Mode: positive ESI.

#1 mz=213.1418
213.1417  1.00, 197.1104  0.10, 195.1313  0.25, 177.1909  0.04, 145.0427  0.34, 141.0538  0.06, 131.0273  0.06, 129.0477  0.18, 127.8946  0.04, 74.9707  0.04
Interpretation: Not annotated. tR 217 s.

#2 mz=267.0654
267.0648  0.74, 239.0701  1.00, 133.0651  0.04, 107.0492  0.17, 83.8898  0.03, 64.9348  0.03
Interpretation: The ion is C16H11O4+. (p = 0.92). tR 221 s.
Peak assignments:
- m/z 267.0648 C16H11O4+ (precursor)
- m/z 239.0701 C15H11O3+ loss of CO

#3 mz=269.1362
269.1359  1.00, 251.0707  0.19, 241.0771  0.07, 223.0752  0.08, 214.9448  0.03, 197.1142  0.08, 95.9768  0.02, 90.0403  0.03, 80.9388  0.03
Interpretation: No confident match or formula. tR 223 s.

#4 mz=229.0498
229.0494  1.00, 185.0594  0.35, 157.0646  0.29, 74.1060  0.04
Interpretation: The ion is C13H9O4+. (p = 0.99). tR 223 s.
Structure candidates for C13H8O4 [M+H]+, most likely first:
- Urolithin, O=c1oc2cc(O)ccc2c2ccc(O)cc12, p=0.11
- none of these, p=0.89
Peak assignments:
- m/z 229.0494 C13H9O4+ (precursor)
- m/z 185.0594 C12H9O2+ loss of CO2
- m/z 157.0646 C11H9O+ loss of C2O3

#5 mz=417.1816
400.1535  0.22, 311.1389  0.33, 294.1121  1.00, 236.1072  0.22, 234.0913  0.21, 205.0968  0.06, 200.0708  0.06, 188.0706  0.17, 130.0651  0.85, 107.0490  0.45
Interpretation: C25H25N2O4+; most likely C25H24N2O4 as [M+H]+. No structure assigned. (p = 0.96). tR 240 s.
Peak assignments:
- m/z 400.1535 C25H22NO4+ loss of NH3
- m/z 311.1389 C18H19N2O3+
- m/z 294.1121 C18H16NO3+
- m/z 236.1072 C16H14NO+
- m/z 234.0913 C16H12NO+
- m/z 205.0968 C11H13N2O2+
- m/z 200.0708 C12H10NO2+
- m/z 188.0706 C11H10NO2+
- m/z 130.0651 C9H8N+
- m/z 107.0490 C7H7O+

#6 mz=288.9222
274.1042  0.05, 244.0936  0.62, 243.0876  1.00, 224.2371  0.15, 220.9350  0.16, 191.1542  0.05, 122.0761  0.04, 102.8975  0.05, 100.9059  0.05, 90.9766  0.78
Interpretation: Unknown. tR 251 s.

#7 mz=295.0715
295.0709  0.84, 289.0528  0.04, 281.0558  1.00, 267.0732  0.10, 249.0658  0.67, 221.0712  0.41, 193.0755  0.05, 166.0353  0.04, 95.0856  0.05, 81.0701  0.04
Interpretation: The ion is C16H11N2O4+. (p = 0.99). tR 262 s.
Peak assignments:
- m/z 295.0709 C16H11N2O4+ (precursor)
- m/z 281.0558 C15H9N2O4+ loss of CH2
- m/z 249.0658 C15H9N2O2+ loss of CH2O2
- m/z 221.0712 C14H9N2O+ loss of C2H2O3
- m/z 193.0755 C13H9N2+

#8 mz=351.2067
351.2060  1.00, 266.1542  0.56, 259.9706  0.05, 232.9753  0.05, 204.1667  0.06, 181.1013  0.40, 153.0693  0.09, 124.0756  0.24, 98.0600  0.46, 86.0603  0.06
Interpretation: Best ion formula, uncertain: C22H27N2O2+. (p = 0.80). tR 271 s.
Peak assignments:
- m/z 351.2060 C22H27N2O2+ (precursor)
- m/z 266.1542 C18H20NO+ loss of C4H7NO
- m/z 181.1013 C14H13+
- m/z 153.0693 C12H9+
- m/z 124.0756 C7H10NO+
- m/z 98.0600 C5H8NO+
- m/z 86.0603 C4H8NO+

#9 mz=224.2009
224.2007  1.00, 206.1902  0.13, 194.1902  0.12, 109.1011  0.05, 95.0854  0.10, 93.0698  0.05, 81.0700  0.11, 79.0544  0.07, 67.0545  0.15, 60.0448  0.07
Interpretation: The ion is C14H26NO+. (p = 1.00). tR 273 s.
Peak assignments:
- m/z 224.2007 C14H26NO+ (precursor)
- m/z 206.1902 C14H24N+ loss of H2O
- m/z 194.1902 C13H24N+ loss of CH2O
- m/z 109.1011 C8H13+
- m/z 95.0854 C7H11+
- m/z 93.0698 C7H9+
- m/z 81.0700 C6H9+
- m/z 79.0544 C6H7+
- m/z 67.0545 C5H7+
- m/z 60.0448 C2H6NO+

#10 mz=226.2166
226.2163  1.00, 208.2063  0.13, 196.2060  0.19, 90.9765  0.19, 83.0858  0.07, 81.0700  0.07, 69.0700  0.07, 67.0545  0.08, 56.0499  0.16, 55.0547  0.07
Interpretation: The ion is C14H28NO+. (p = 1.00). tR 282 s.
Peak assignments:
- m/z 226.2163 C14H28NO+ (precursor)
- m/z 208.2063 C14H26N+ loss of H2O
- m/z 196.2060 C13H26N+ loss of CH2O
- m/z 83.0858 C6H11+
- m/z 81.0700 C6H9+
- m/z 69.0700 C5H9+
- m/z 67.0545 C5H7+
- m/z 56.0499 C3H6N+
- m/z 55.0547 C4H7+

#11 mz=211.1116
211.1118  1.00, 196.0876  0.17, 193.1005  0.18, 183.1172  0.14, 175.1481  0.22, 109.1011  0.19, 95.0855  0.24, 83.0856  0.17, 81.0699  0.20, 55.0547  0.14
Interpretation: The ion is C15H15O+. (p = 0.99). tR 286 s.
Peak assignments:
- m/z 211.1118 C15H15O+ (precursor)
- m/z 196.0876 C14H12O+•
- m/z 193.1005 C15H13+ loss of H2O
- m/z 183.1172 C14H15+ loss of CO
- m/z 95.0855 C7H11+
- m/z 81.0699 C6H9+
- m/z 55.0547 C4H7+

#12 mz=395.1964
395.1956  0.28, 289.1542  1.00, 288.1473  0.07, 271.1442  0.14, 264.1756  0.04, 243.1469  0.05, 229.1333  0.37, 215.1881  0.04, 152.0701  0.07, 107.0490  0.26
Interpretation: C23H27N2O4+; most likely C23H26N2O4 as [M+H]+. No structure assigned. (p = 0.96). tR 304 s.
Peak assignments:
- m/z 395.1956 C23H27N2O4+ (precursor)
- m/z 289.1542 C16H21N2O3+
- m/z 271.1442 C16H19N2O2+
- m/z 229.1333 C14H17N2O+
- m/z 152.0701 C8H10NO2+
- m/z 107.0490 C7H7O+

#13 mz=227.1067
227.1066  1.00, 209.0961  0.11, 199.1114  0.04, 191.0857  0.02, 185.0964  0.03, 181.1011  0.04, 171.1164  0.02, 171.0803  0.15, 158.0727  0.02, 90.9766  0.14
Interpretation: The ion is C15H15O2+. (p = 0.96). tR 307 s.
Peak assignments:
- m/z 227.1066 C15H15O2+ (precursor)
- m/z 209.0961 C15H13O+ loss of H2O
- m/z 199.1114 C14H15O+ loss of CO
- m/z 191.0857 C15H11+ loss of 2 H2O
- m/z 185.0964 C13H13O+ loss of C2H2O
- m/z 181.1011 C14H13+ loss of CH2O2
- m/z 171.1164 C13H15+ loss of C2O2
- m/z 171.0803 C12H11O+ loss of C3H4O
- m/z 158.0727 C11H10O+•

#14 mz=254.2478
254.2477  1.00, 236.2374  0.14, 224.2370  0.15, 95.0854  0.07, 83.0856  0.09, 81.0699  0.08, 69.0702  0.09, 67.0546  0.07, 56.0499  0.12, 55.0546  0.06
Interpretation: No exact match. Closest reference: SPB 18:1;O2 ([M+H-H2O]+ 282.2791), shifted by -28.0313 (-C2H4). That gives C16H32NO+. Treat the relationship as a lead only. tR 319 s.
Peak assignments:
- m/z 254.2477 C16H32NO+ (precursor)
- m/z 236.2374 C16H30N+ loss of H2O
- m/z 224.2370 C15H30N+ loss of CH2O
- m/z 95.0854 C7H11+
- m/z 83.0856 C6H11+
- m/z 81.0699 C6H9+
- m/z 69.0702 C5H9+
- m/z 67.0546 C5H7+
- m/z 56.0499 C3H6N+
- m/z 55.0546 C4H7+

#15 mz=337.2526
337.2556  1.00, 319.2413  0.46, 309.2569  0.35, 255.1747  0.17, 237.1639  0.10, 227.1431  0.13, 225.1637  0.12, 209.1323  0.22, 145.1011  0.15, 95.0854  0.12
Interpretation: No confident match or formula. tR 326 s.

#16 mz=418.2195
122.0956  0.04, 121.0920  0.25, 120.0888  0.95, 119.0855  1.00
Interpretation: No confident match or formula. tR 335 s.

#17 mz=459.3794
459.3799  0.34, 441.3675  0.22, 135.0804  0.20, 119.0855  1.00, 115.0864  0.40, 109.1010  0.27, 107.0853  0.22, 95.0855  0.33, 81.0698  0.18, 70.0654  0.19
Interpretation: C25H51N2O5+ fits the precursor and fragments; [M+H]+ of C25H50N2O5. Structure not assigned. tR 339 s.
Peak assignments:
- m/z 459.3799 C25H51N2O5+ (precursor)
- m/z 441.3675 C25H49N2O4+ loss of H2O
- m/z 135.0804 C9H11O+
- m/z 119.0855 C9H11+
- m/z 115.0864 C5H11N2O+
- m/z 109.1010 C8H13+
- m/z 107.0853 C8H11+
- m/z 95.0855 C7H11+
- m/z 81.0698 C6H9+
- m/z 70.0654 C4H8N+

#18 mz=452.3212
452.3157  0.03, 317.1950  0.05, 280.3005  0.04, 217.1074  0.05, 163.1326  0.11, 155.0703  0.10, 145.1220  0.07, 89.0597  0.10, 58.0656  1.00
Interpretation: The ion is C22H46NO8+. (p = 0.94). tR 388 s.
Peak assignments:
- m/z 280.3005 C19H38N+
- m/z 217.1074 C10H17O5+
- m/z 163.1326 C8H19O3+
- m/z 155.0703 C8H11O3+
- m/z 145.1220 C8H17O2+
- m/z 89.0597 C4H9O2+

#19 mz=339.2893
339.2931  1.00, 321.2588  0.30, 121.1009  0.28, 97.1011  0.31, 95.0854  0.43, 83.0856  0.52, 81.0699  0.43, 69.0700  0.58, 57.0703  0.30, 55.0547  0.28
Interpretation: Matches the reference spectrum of MG 18:1: C21H40O4, ion [M+H-H2O]+. Double-bond position and branching are not determined. tR 392 s.
Peak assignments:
- m/z 339.2931 C21H39O3+ (precursor)
- m/z 121.1009 C9H13+
- m/z 97.1011 C7H13+
- m/z 95.0854 C7H11+
- m/z 83.0856 C6H11+
- m/z 81.0699 C6H9+
- m/z 69.0700 C5H9+
- m/z 57.0703 C4H9+
- m/z 55.0547 C4H7+

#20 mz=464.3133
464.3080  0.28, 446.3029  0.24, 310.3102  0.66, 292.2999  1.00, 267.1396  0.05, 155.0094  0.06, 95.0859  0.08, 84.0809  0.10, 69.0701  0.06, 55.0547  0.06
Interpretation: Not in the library, but it fragments like LPE O-16:1 offset by +26.0157 = +C2H2. Formula C23H46NO6P, [M+H]+. Reads as C2H2 more (two carbons and a double bond). The formula is firmer than the structure. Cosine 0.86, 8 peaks. tR 394 s.
Peak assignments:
- m/z 464.3080 C23H47NO6P+ (precursor)
- m/z 446.3029 C23H45NO5P+ loss of H2O
- m/z 310.3102 C20H40NO+
- m/z 292.2999 C20H38N+
- m/z 155.0094 C3H8O5P+
- m/z 95.0859 C7H11+
- m/z 84.0809 C5H10N+

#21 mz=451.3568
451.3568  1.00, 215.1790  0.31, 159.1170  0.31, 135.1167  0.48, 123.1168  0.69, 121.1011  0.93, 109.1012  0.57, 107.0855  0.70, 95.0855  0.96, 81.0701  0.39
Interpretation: The ion is C31H47O2+. Class: Prenol lipids. (p = 1.00). tR 398 s.
Peak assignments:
- m/z 451.3568 C31H47O2+ (precursor)
- m/z 215.1790 C16H23+
- m/z 159.1170 C12H15+
- m/z 135.1167 C10H15+
- m/z 123.1168 C9H15+
- m/z 121.1011 C9H13+
- m/z 109.1012 C8H13+
- m/z 107.0855 C8H11+
- m/z 95.0855 C7H11+
- m/z 81.0701 C6H9+

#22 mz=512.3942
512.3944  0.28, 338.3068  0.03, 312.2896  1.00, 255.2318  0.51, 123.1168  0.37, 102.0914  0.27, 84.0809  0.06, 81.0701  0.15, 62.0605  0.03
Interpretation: Best ion formula, uncertain: C29H54NO6+. (p = 0.77). tR 402 s.
Peak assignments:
- m/z 512.3944 C29H54NO6+ (precursor)
- m/z 312.2896 C19H38NO2+
- m/z 255.2318 C16H31O2+
- m/z 123.1168 C9H15+
- m/z 102.0914 C5H12NO+
- m/z 84.0809 C5H10N+
- m/z 81.0701 C6H9+

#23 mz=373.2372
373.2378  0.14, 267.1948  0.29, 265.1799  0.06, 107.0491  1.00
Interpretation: The ion is C23H33O4+. (p = 0.97). tR 403 s.
Peak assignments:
- m/z 373.2378 C23H33O4+ (precursor)
- m/z 267.1948 C16H27O3+
- m/z 265.1799 C16H25O3+
- m/z 107.0491 C7H7O+

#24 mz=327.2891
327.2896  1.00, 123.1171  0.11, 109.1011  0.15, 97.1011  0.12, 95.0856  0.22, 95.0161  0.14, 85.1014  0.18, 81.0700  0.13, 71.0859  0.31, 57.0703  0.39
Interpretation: [M+H-H2O]+ of MG 17:0, C20H40O4. (p = 0.91). tR 405 s.
Peak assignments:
- m/z 327.2896 C20H39O3+ (precursor)
- m/z 123.1171 C9H15+
- m/z 109.1011 C8H13+
- m/z 97.1011 C7H13+
- m/z 95.0856 C7H11+
- m/z 85.1014 C6H13+
- m/z 81.0700 C6H9+
- m/z 71.0859 C5H11+
- m/z 57.0703 C4H9+

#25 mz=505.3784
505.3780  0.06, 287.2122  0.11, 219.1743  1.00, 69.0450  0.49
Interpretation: The ion is C33H49N2O2+. (p = 0.98). tR 406 s.
Peak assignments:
- m/z 505.3780 C33H49N2O2+ (precursor)
- m/z 287.2122 C18H27N2O+
- m/z 219.1743 C15H23O+
- m/z 69.0450 C3H5N2+

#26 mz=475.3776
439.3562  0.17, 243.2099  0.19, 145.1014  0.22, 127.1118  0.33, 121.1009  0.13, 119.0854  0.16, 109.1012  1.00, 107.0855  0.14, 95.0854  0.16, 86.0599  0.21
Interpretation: The ion is C30H51O4+. (p = 0.98). tR 418 s.
Peak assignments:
- m/z 439.3562 C30H47O2+ loss of 2 H2O
- m/z 243.2099 C18H27+
- m/z 145.1014 C11H13+
- m/z 127.1118 C8H15O+
- m/z 121.1009 C9H13+
- m/z 119.0854 C9H11+
- m/z 109.1012 C8H13+
- m/z 107.0855 C8H11+
- m/z 95.0854 C7H11+

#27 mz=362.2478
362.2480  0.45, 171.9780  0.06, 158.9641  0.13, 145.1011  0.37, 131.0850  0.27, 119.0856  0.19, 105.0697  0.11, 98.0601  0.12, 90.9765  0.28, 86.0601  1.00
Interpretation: Level 4: C25H31NO | [M+H]+. tR 426 s.
Peak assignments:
- m/z 362.2480 C25H32NO+ (precursor)
- m/z 145.1011 C11H13+
- m/z 131.0850 C10H11+
- m/z 119.0856 C9H11+
- m/z 105.0697 C8H9+
- m/z 98.0601 C5H8NO+
- m/z 86.0601 C4H8NO+

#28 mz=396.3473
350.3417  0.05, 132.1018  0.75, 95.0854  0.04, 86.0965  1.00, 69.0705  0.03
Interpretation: C24H46NO3+; most likely C24H45NO3 as [M+H]+. No structure assigned. (p = 0.97). tR 426 s.
Peak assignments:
- m/z 350.3417 C23H44NO+ loss of CH2O2
- m/z 132.1018 C6H14NO2+
- m/z 86.0965 C5H12N+

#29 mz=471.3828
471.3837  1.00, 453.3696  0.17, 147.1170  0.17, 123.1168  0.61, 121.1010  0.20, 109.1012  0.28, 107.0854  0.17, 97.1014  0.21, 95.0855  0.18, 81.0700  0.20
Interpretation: C31H51O3+; most likely C31H50O3 as [M+H]+. No structure assigned. (p = 0.89). tR 493 s.
Peak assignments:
- m/z 471.3837 C31H51O3+ (precursor)
- m/z 147.1170 C11H15+
- m/z 123.1168 C9H15+
- m/z 121.1010 C9H13+
- m/z 109.1012 C8H13+
- m/z 107.0854 C8H11+
- m/z 97.1014 C7H13+
- m/z 95.0855 C7H11+
- m/z 81.0700 C6H9+

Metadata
Source given for the study: environmental samples
Acquired on: Q Exactive
Sample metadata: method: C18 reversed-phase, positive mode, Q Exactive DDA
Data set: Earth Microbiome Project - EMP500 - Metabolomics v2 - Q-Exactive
